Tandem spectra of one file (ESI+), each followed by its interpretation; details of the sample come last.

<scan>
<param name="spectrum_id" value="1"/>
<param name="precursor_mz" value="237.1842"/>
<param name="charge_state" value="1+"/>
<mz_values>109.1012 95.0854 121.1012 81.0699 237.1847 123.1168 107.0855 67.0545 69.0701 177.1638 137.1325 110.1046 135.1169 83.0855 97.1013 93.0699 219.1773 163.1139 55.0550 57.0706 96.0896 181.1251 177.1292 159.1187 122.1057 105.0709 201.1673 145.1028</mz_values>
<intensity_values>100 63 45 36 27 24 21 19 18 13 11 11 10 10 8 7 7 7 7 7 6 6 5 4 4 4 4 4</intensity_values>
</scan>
Ion C15H25O2+, likely [M+H]+ of C15H24O2; structure open. RT = 264 s.
Fragment ions: m/z 55.0550 C4H7+; m/z 57.0706 C4H9+; m/z 67.0545 C5H7+; m/z 69.0701 C5H9+; m/z 81.0699 C6H9+; m/z 83.0855 C6H11+; m/z 93.0699 C7H9+; m/z 95.0854 C7H11+; m/z 97.1013 C7H13+; m/z 105.0709 C8H9+; m/z 107.0855 C8H11+; m/z 109.1012 C8H13+; m/z 121.1012 C9H13+; m/z 123.1168 C9H15+; m/z 135.1169 C10H15+; m/z 137.1325 C10H17+; m/z 177.1638 C13H21+; m/z 237.1847 C15H25O2+ (precursor)

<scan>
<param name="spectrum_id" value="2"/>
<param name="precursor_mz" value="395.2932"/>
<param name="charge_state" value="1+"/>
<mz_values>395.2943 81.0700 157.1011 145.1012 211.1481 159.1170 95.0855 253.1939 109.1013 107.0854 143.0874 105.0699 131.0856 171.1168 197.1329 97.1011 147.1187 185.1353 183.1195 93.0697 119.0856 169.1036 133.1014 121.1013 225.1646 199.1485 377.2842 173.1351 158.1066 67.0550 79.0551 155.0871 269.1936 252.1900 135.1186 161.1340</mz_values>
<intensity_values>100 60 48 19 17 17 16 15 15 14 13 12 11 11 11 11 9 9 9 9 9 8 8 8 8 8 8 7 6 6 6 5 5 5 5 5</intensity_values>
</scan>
Ion formula C27H39O2+; adduct and structure open. RT = 266 s.
Fragment ions: m/z 67.0550 C5H7+; m/z 79.0551 C6H7+; m/z 81.0700 C6H9+; m/z 93.0697 C7H9+; m/z 95.0855 C7H11+; m/z 97.1011 C7H13+; m/z 105.0699 C8H9+; m/z 107.0854 C8H11+; m/z 109.1013 C8H13+; m/z 119.0856 C9H11+; m/z 121.1013 C9H13+; m/z 131.0856 C10H11+; m/z 133.1014 C10H13+; m/z 145.1012 C11H13+; m/z 157.1011 C12H13+; m/z 159.1170 C12H15+; m/z 171.1168 C13H15+; m/z 197.1329 C15H17+; m/z 199.1485 C15H19+; m/z 211.1481 C16H19+; m/z 225.1646 C17H21+; m/z 253.1939 C19H25+; m/z 377.2842 C27H37O+; m/z 395.2943 C27H39O2+ (precursor)

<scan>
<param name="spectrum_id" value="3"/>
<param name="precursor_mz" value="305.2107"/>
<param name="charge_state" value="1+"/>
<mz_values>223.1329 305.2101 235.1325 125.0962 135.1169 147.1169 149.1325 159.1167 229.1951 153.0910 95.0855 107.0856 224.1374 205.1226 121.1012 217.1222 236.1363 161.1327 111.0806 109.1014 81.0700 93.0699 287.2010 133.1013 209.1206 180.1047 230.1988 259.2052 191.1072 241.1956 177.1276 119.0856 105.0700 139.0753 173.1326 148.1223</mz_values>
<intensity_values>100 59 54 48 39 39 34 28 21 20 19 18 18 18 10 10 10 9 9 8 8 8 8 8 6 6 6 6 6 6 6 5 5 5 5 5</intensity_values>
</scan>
Ion formula C19H29O3+; adduct and structure open. RT = 264 s.
Fragment ions: m/z 81.0700 C6H9+; m/z 93.0699 C7H9+; m/z 95.0855 C7H11+; m/z 105.0700 C8H9+; m/z 107.0856 C8H11+; m/z 109.1014 C8H13+; m/z 111.0806 C7H11O+; m/z 119.0856 C9H11+; m/z 121.1012 C9H13+; m/z 125.0962 C8H13O+; m/z 133.1013 C10H13+; m/z 135.1169 C10H15+; m/z 139.0753 C8H11O2+; m/z 147.1169 C11H15+; m/z 149.1325 C11H17+; m/z 153.0910 C9H13O2+; m/z 159.1167 C12H15+; m/z 161.1327 C12H17+; m/z 173.1326 C13H17+; m/z 177.1276 C12H17O+; m/z 191.1072 C12H15O2+; m/z 205.1226 C13H17O2+; m/z 217.1222 C14H17O2+; m/z 223.1329 C13H19O3+; m/z 229.1951 C17H25+; m/z 235.1325 C14H19O3+; m/z 241.1956 C18H25+; m/z 259.2052 C18H27O+; m/z 287.2010 C19H27O2+; m/z 305.2101 C19H29O3+ (precursor)

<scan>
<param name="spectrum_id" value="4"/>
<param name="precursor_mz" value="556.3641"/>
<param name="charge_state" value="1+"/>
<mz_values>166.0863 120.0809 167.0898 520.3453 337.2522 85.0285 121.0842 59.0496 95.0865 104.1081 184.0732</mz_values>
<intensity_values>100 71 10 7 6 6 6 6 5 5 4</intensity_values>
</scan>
Phe-CA, CC(CCC(=O)NC(Cc1ccccc1)C(=O)O)C1CCC2C3C(O)CC4CC(O)CCC4(C)C3CC(O)C12C or a close isomer (C33H49NO6, [M+H]+). RT = 266 s.
Fragment ions: m/z 59.0496 C3H7O+; m/z 85.0285 C4H5O2+; m/z 95.0865 C7H11+; m/z 104.1081 C5H14NO+; m/z 120.0809 C8H10N+; m/z 166.0863 C9H12NO2+; m/z 337.2522 C24H33O+; m/z 520.3453 C33H46NO4+

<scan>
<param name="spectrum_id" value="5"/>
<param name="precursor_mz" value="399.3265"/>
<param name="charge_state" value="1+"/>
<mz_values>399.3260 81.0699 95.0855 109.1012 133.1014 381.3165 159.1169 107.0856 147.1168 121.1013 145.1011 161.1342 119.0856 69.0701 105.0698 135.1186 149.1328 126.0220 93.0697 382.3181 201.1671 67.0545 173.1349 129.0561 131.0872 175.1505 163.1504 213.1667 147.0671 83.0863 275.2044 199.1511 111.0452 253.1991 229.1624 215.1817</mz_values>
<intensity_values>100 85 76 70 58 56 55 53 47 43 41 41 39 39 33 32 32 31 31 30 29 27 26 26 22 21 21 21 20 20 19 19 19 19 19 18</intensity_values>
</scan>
Ion formula probably C27H43O2+. RT = 266 s.
Fragment ions: m/z 67.0545 C5H7+; m/z 69.0701 C5H9+; m/z 81.0699 C6H9+; m/z 83.0863 C6H11+; m/z 93.0697 C7H9+; m/z 95.0855 C7H11+; m/z 105.0698 C8H9+; m/z 107.0856 C8H11+; m/z 109.1012 C8H13+; m/z 119.0856 C9H11+; m/z 121.1013 C9H13+; m/z 133.1014 C10H13+; m/z 145.1011 C11H13+; m/z 147.1168 C11H15+; m/z 149.1328 C11H17+; m/z 159.1169 C12H15+; m/z 381.3165 C27H41O+; m/z 399.3260 C27H43O2+ (precursor)

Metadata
Sample origin: Mus musculus
MS platform: Q-Exactive
Preparation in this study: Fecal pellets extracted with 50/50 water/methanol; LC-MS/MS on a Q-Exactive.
Genotype: LDLR knockout
Medium: high-fat diet
Cage: 3
Material: feces
Dose: 8 weeks
Latitude and longitude as deposited: 32.84 N, 117.26 W
Time: collection 9
Extract: 50/50 water/methanol
Treatment: room air control
Setting: On counter
Dataset: Mouse Fecal Metabolites
